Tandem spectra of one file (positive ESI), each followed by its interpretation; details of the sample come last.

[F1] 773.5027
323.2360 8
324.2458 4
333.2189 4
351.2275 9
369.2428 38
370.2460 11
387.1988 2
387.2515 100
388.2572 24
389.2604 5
Ion formula C48H69O8+; adduct and structure open. Eluted at 285 s.
Peak formulas, by exact mass: 387.2515 C24H35O4+ | 369.2428 C24H33O3+ | 333.2189 C24H29O+ | 323.2360 C23H31O+

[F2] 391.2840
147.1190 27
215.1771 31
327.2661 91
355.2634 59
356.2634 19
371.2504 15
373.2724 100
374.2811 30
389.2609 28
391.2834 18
C24H38O4, [M+H]+: 12-Ketolithocholic acid or an isomer (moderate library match). C1(=O)CC2C(CCC3CC(O)CCC32C)C2CCC(C(C)CCC(=O)O)C12C. Eluted at 286 s.
Peak formulas, by exact mass: 391.2834 precursor | 373.2724 C24H37O3+ | 355.2634 C24H35O2+ | 327.2661 C23H35O+

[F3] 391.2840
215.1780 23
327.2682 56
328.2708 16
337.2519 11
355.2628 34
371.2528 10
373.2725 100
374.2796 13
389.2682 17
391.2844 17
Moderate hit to 12-Ketolithocholic acid, CC(CCC(=O)O)C1CCC2C3CCC4CC(O)CCC4(C)C3CC(=O)C12C; C24H38O4 as [M+H]+. The formula is firmer than the structure. Eluted at 287 s.
Peak formulas, by exact mass: 391.2844 precursor | 373.2725 C24H37O3+ | 355.2628 C24H35O2+ | 337.2519 C24H33O+ | 327.2682 C23H35O+ | 215.1780 C16H23+

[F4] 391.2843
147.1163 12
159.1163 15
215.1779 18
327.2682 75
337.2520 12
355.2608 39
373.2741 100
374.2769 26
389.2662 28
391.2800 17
[M+H]+ of C24H38O4. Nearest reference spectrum 12-Ketolithocholic acid, CC(CCC(=O)O)C1CCC2C3CCC4CC(O)CCC4(C)C3CC(=O)C12C; the fit is partial, so an isomer is as likely. Eluted at 287 s.
Peak formulas, by exact mass: 391.2800 precursor | 373.2741 C24H37O3+ | 355.2608 C24H35O2+ | 337.2520 C24H33O+ | 327.2682 C23H35O+ | 215.1779 C16H23+ | 159.1163 C12H15+ | 147.1163 C11H15+

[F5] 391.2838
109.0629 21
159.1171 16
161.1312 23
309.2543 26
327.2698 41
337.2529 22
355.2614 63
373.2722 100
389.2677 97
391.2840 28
Ion formula C24H39O4+; adduct and structure open. Eluted at 292 s.
Peak formulas, by exact mass: 391.2840 precursor | 373.2722 C24H37O3+ | 355.2614 C24H35O2+ | 337.2529 C24H33O+ | 161.1312 C12H17+ | 159.1171 C12H15+

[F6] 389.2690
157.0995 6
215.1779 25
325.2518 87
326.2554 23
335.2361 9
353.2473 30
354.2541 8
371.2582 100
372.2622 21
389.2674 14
Ion formula C24H37O4+; adduct and structure open. Eluted at 300 s.
Peak formulas, by exact mass: 389.2674 precursor | 371.2582 C24H35O3+ | 353.2473 C24H33O2+ | 335.2361 C24H31O+ | 325.2518 C23H33O+ | 215.1779 C16H23+

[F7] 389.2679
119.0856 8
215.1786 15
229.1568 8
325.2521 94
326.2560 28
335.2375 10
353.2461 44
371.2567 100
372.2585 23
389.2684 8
Ion formula C24H37O4+; adduct and structure open. Eluted at 301 s.
Peak formulas, by exact mass: 389.2684 precursor | 371.2567 C24H35O3+ | 353.2461 C24H33O2+ | 335.2375 C24H31O+ | 325.2521 C23H33O+ | 215.1786 C16H23+ | 119.0856 C9H11+

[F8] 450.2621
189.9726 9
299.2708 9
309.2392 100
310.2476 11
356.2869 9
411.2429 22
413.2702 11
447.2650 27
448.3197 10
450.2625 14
Fragments are those of a lysophosphatidylethanolamine. Mass fits LPE 16:2, C21H40NO7P, as [M+H]+. Eluted at 302 s.

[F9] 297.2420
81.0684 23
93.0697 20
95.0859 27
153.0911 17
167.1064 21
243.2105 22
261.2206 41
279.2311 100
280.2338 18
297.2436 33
Ion formula C18H33O3+; adduct and structure open. Eluted at 303 s.
Peak formulas, by exact mass: 297.2436 precursor | 279.2311 C18H31O2+ | 261.2206 C18H29O+ | 243.2105 C18H27+ | 167.1064 C10H15O2+ | 153.0911 C9H13O2+ | 95.0859 C7H11+ | 93.0697 C7H9+

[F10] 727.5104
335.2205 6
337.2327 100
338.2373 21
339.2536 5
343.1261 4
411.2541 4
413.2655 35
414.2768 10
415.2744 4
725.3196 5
No annotation. Eluted at 304 s.

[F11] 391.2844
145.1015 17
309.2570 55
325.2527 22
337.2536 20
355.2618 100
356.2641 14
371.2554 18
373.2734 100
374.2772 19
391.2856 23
Tentative: 12-Ketolithocholic acid (C24H38O4, [M+H]+), CC(CCC(=O)O)C1CCC2C3CCC4CC(O)CCC4(C)C3CC(=O)C12C, or a close isomer. Eluted at 305 s.
Peak formulas, by exact mass: 391.2856 precursor | 373.2734 C24H37O3+ | 355.2618 C24H35O2+ | 309.2570 C23H33+ | 145.1015 C11H13+

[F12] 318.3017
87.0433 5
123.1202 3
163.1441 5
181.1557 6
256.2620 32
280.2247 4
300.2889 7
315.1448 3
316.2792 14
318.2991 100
No confident match or formula. Eluted at 311 s.

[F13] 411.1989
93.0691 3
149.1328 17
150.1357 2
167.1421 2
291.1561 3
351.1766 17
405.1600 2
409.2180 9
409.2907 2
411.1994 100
Ion C19H32NaO8+, likely [M+Na]+ of C19H32O8; structure open. Likely class: Carboxylic acids and derivatives. Eluted at 314 s.
Peak formulas, by exact mass: 411.1994 precursor | 351.1766 C17H28NaO6+ | 291.1561 C15H24NaO4+ | 167.1421 C11H19O+ | 149.1328 C11H17+ | 93.0691 C7H9+

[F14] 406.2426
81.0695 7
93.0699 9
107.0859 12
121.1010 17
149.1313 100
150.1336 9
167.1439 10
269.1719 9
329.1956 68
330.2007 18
Ion C19H36NO8+, likely [M+NH4]+ of C19H32O8; structure open. Eluted at 314 s.
Peak formulas, by exact mass: 329.1956 C17H29O6+ | 149.1313 C11H17+ | 121.1010 C9H13+ | 107.0859 C8H11+ | 93.0699 C7H9+ | 81.0695 C6H9+

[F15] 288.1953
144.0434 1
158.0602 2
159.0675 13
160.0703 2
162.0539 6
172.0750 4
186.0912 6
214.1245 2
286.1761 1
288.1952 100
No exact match. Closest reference: a known compound, CCCCCCCCCc1c(C)c(O)c2ccccc2[n+]1[O-] ([M+H]+ 302.2115), shifted by -14.0157 (-CH2). Formula C18H25NO2, [M+H]+. Reads as one CH2 fewer (demethylated form or lower homolog). Treat the relationship as a lead only. Eluted at 322 s.
Peak formulas, by exact mass: 288.1952 precursor | 186.0912 C12H12NO+ | 172.0750 C11H10NO+ | 162.0539 C9H8NO2+ | 159.0675 C10H9NO+• | 158.0602 C10H8NO+ | 144.0434 C9H6NO+

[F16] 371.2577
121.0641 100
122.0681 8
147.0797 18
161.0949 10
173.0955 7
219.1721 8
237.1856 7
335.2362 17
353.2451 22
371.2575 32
Ion formula C24H35O3+; adduct and structure open. Likely class: Steroids and steroid derivatives. Eluted at 337 s.
Peak formulas, by exact mass: 371.2575 precursor | 353.2451 C24H33O2+ | 335.2362 C24H31O+ | 173.0955 C12H13O+ | 161.0949 C11H13O+ | 147.0797 C10H11O+ | 121.0641 C8H9O+

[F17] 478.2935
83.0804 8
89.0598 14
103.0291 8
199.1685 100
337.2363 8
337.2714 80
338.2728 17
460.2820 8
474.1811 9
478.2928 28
lysophosphatidylethanolamine; LPE 18:2; C23H44NO7P; [M+H]+. Eluted at 337 s.
Peak formulas, by exact mass: 478.2928 precursor | 460.2820 C23H43NO6P+ | 337.2714 C21H37O3+ | 337.2363 C20H33O4+ | 199.1685 C12H23O2+ | 89.0598 C4H9O2+

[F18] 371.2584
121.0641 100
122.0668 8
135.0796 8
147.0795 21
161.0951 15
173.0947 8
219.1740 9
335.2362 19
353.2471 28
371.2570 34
Ion formula C24H35O3+; adduct and structure open. Eluted at 338 s.
Peak formulas, by exact mass: 371.2570 precursor | 353.2471 C24H33O2+ | 335.2362 C24H31O+ | 219.1740 C15H23O+ | 173.0947 C12H13O+ | 161.0951 C11H13O+ | 147.0795 C10H11O+ | 135.0796 C9H11O+ | 121.0641 C8H9O+

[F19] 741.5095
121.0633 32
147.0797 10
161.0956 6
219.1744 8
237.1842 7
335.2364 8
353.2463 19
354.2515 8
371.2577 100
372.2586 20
Ion formula C48H69O6+; adduct and structure open. Likely class: Steroids and steroid derivatives. Eluted at 338 s.
Peak formulas, by exact mass: 371.2577 C24H35O3+ | 353.2463 C24H33O2+ | 335.2364 C24H31O+ | 237.1842 C15H25O2+ | 219.1744 C15H23O+ | 161.0956 C11H13O+ | 147.0797 C10H11O+

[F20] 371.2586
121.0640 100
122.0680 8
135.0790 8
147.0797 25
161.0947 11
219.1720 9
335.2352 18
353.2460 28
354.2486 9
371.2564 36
Ion formula C24H35O3+; adduct and structure open. Eluted at 339 s.
Peak formulas, by exact mass: 371.2564 precursor | 353.2460 C24H33O2+ | 335.2352 C24H31O+ | 161.0947 C11H13O+ | 147.0797 C10H11O+ | 121.0640 C8H9O+

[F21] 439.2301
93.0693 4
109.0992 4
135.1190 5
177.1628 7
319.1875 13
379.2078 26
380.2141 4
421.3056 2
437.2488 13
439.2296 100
Ion C21H36NaO8+, likely [M+Na]+ of C21H36O8; structure open. Eluted at 342 s.
Peak formulas, by exact mass: 439.2296 precursor | 379.2078 C19H32NaO6+ | 319.1875 C17H28NaO4+ | 177.1628 C13H21+ | 93.0693 C7H9+

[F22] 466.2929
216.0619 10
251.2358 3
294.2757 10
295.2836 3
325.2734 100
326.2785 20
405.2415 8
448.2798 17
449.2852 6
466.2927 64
Lipid: LPE 17:1 (C22H44NO7P, [M+H]+). Eluted at 343 s.
Peak formulas, by exact mass: 466.2927 precursor | 448.2798 C22H43NO6P+ | 325.2734 C20H37O3+ | 216.0619 C5H15NO6P+

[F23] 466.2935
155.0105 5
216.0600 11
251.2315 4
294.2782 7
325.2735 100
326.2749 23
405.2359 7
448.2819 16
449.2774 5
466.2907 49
Lipid: LPE 17:1 (C22H44NO7P, [M+H]+). Eluted at 344 s.
Peak formulas, by exact mass: 466.2907 precursor | 448.2819 C22H43NO6P+ | 325.2735 C20H37O3+ | 294.2782 C19H36NO+ | 155.0105 C3H8O5P+

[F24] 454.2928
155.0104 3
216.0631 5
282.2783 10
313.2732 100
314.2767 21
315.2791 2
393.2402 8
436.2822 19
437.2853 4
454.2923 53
LPE 16:0, C21H44NO7P, [M+H]+; lysophosphatidylethanolamine by its class-specific fragments. Branching and the place of the chain on the backbone are not determined. Eluted at 347 s.
Peak formulas, by exact mass: 454.2923 precursor | 436.2822 C21H43NO6P+ | 393.2402 C19H38O6P+ | 313.2732 C19H37O3+ | 282.2783 C18H36NO+ | 216.0631 C5H15NO6P+

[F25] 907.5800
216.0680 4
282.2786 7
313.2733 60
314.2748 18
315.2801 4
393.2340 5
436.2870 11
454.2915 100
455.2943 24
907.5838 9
Ion formula C42H89N2O14P2+; adduct and structure open. Likely class: Glycerophospholipids. Eluted at 347 s.
Peak formulas, by exact mass: 907.5838 precursor | 313.2733 C19H37O3+ | 282.2786 C18H36NO+

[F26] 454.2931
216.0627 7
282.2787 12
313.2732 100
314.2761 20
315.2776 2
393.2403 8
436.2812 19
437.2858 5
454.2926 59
LPE 16:0, C21H44NO7P, [M+H]+; lysophosphatidylethanolamine by its class-specific fragments. Eluted at 348 s.
Peak formulas, by exact mass: 454.2926 precursor | 436.2812 C21H43NO6P+ | 393.2403 C19H38O6P+ | 313.2732 C19H37O3+ | 282.2787 C18H36NO+ | 216.0627 C5H15NO6P+

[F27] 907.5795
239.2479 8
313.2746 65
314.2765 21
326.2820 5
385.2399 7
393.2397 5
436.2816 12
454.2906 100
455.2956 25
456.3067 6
Ion formula C42H89N2O14P2+; adduct and structure open. Eluted at 349 s.
Peak formulas, by exact mass: 456.3067 C21H47NO7P+ | 454.2906 C21H45NO7P+ | 326.2820 C23H36N+ | 239.2479 C15H31N2+

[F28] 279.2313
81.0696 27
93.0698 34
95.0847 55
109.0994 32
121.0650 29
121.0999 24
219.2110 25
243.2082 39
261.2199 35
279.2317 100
Ion formula C18H31O2+; adduct and structure open. Eluted at 352 s.
Peak formulas, by exact mass: 279.2317 precursor | 261.2199 C18H29O+ | 219.2110 C16H27+ | 121.0999 C9H13+ | 121.0650 C8H9O+ | 95.0847 C7H11+ | 93.0698 C7H9+ | 81.0696 C6H9+

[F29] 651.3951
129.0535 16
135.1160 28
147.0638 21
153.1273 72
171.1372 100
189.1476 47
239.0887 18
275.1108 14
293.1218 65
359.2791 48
Ion C32H59O13+, likely [M+H]+ of C32H58O13; structure open. Likely class: Fatty Acyls. Eluted at 356 s.
Peak formulas, by exact mass: 359.2791 C20H39O5+ | 293.1218 C12H21O8+ | 275.1108 C12H19O7+ | 189.1476 C10H21O3+ | 171.1372 C10H19O2+ | 153.1273 C10H17O+ | 147.0638 C6H11O4+ | 135.1160 C10H15+ | 129.0535 C6H9O3+
Possible structures for C32H58O13 [M+H]+ (probability): Rha-Rha-C10-C10, CCCCCCCC(CC(=O)O)OC(=O)CC(CCCCCCC)OC1OC(C)C(O)C(O)C1OC1OC(C)C(O)C(O)C1O (49%) | CCCCCCCC(CC(=O)O)OC(=O)CC(CCCCCCC)OC1OC(C)C(O)C(OC2OC(C)C(O)C(O)C2O)C1O (8%) | something else (43%)

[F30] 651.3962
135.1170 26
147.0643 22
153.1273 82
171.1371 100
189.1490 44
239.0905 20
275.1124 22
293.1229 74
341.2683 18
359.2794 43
Ion C32H59O13+, likely [M+H]+ of C32H58O13; structure open. Eluted at 357 s.
Peak formulas, by exact mass: 359.2794 C20H39O5+ | 341.2683 C20H37O4+ | 293.1229 C12H21O8+ | 275.1124 C12H19O7+ | 239.0905 C12H15O5+ | 171.1371 C10H19O2+ | 153.1273 C10H17O+ | 147.0643 C6H11O4+ | 135.1170 C10H15+
Possible structures for C32H58O13 [M+H]+ (probability): Rha-Rha-C10-C10, CCCCCCCC(CC(=O)O)OC(=O)CC(CCCCCCC)OC1OC(C)C(O)C(O)C1OC1OC(C)C(O)C(O)C1O (49%) | CCCCCCCC(CC(=O)O)OC(=O)CC(CCCCCCC)OC1OC(C)C(O)C(OC2OC(C)C(O)C(O)C2O)C1O (8%) | something else (43%)

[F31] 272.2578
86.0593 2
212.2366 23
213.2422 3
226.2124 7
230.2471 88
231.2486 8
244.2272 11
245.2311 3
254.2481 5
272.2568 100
Ion C16H34NO2+, likely [M+H]+ of C16H33NO2; structure open. Eluted at 360 s.
Peak formulas, by exact mass: 272.2568 precursor | 254.2481 C16H32NO+ | 244.2272 C14H30NO2+ | 230.2471 C14H32NO+ | 212.2366 C14H30N+
Possible structures for C16H33NO2 [M+H]+ (probability): N-dodecyl-N-(2-hydroxyethyl)acetamide, CCCCCCCCCCCCN(CCO)C(C)=O (48%) | CC(=O)NCCCCCCCCCCCCCCO (in silico) (3%) | something else (49%)

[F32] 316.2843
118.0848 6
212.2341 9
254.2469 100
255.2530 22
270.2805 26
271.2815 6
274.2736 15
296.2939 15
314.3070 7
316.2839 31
Ion formula C18H38NO3+; adduct and structure open. Eluted at 362 s.
Peak formulas, by exact mass: 316.2839 precursor | 274.2736 C16H36NO2+ | 254.2469 C16H32NO+

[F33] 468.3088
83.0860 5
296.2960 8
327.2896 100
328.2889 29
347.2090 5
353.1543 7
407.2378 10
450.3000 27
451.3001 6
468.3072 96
Level 3: LPE 17:0 | C22H46NO7P | [M+H]+. Eluted at 363 s.
Peak formulas, by exact mass: 468.3072 precursor | 327.2896 C20H39O3+ | 83.0860 C6H11+

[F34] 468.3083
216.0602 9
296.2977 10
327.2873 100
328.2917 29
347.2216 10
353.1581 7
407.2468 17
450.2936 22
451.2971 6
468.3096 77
Lipid: LPE 17:0 (C22H46NO7P, [M+H]+). Eluted at 364 s.
Peak formulas, by exact mass: 468.3096 precursor | 327.2873 C20H39O3+

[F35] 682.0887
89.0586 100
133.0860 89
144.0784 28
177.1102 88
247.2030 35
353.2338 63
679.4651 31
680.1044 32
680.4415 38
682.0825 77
Unknown. Eluted at 366 s.

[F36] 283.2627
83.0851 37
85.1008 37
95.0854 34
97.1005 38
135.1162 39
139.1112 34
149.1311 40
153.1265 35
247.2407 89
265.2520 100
Ion formula C18H35O2+; adduct and structure open. Eluted at 385 s.
Peak formulas, by exact mass: 265.2520 C18H33O+ | 247.2407 C18H31+ | 153.1265 C10H17O+ | 149.1311 C11H17+ | 139.1112 C9H15O+ | 135.1162 C10H15+ | 97.1005 C7H13+ | 95.0854 C7H11+ | 85.1008 C6H13+ | 83.0851 C6H11+

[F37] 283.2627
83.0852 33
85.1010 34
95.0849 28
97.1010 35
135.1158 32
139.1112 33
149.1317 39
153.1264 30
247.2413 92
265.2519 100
Ion formula C18H35O2+; adduct and structure open. Eluted at 386 s.
Peak formulas, by exact mass: 265.2519 C18H33O+ | 247.2413 C18H31+ | 153.1264 C10H17O+ | 149.1317 C11H17+ | 139.1112 C9H15O+ | 135.1158 C10H15+ | 97.1010 C7H13+ | 95.0849 C7H11+ | 85.1010 C6H13+ | 83.0852 C6H11+

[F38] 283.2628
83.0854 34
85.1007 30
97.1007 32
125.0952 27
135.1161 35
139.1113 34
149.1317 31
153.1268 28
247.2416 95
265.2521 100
Ion formula C18H35O2+; adduct and structure open. Eluted at 386 s.
Peak formulas, by exact mass: 265.2521 C18H33O+ | 247.2416 C18H31+ | 153.1268 C10H17O+ | 149.1317 C11H17+ | 139.1113 C9H15O+ | 135.1161 C10H15+ | 125.0952 C8H13O+ | 97.1007 C7H13+ | 85.1007 C6H13+ | 83.0854 C6H11+

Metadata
Sample origin: Homo sapiens
Instrument: maXis impact HD
Material: stool (fecal swab)
Extract: 90% ethanol-water
Method: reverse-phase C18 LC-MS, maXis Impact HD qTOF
Project: American Gut Phase 1 - Metabolomics
